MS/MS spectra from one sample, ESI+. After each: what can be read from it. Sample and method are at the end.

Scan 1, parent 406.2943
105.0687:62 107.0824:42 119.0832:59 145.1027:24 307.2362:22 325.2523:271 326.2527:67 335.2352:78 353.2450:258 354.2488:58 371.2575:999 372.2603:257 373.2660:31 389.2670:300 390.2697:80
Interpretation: Ion C24H40NO4+, likely [M+NH4]+ of C24H36O4; structure open. Retention 19.1 min.
Chance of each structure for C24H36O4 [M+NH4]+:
  3,12-Diketocholanic acid, CC(CCC(=O)O)C1CCC2C3CCC4CC(=O)CCC4(C)C3CC(=O)C12C: 0.45
  3,7-Diketocholanic acid, CC(CCC(=O)O)C1CCC2C3C(=O)CC4CC(=O)CCC4(C)C3CCC12C: 0.07
  something else: 0.48
Peak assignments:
  389.2670 = C24H37O4+ (loss of NH3)
  371.2575 = C24H35O3+ (loss of H2O + NH3)
  353.2450 = C24H33O2+ (loss of 2 H2O + NH3)
  335.2352 = C24H31O+ (loss of H9NO3)
  325.2523 = C23H33O+ (loss of CH7NO3)
  105.0687 = C8H9+

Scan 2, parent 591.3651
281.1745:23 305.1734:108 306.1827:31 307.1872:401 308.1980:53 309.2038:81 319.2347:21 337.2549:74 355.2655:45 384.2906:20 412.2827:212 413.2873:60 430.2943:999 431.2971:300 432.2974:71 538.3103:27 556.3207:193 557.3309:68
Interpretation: Not annotated. Retention 18.5 min.

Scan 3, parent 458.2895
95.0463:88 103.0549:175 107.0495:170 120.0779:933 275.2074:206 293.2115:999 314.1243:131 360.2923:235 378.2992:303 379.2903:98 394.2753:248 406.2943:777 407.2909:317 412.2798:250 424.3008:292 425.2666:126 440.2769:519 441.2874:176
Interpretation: Formula only (level 4): ion C27H40NO5+; adduct uncertain. Retention 19.0 min.
Peak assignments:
  441.2874 = C27H39NO4+•
  440.2769 = C27H38NO4+ (loss of H2O)
  293.2115 = C21H27N+•
  107.0495 = C7H7O+

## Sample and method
Source: Microbacteriaceae
Acquired on: micrOTOF-Q II
Sample metadata: extract: ethyl acetate; material: bacterial culture extract; setting: marine, Antarctica; medium: A1 liquid medium; method: C18 reverse phase, ESI positive, micrOTOF-Q II; insecticidal activity class: C
Project: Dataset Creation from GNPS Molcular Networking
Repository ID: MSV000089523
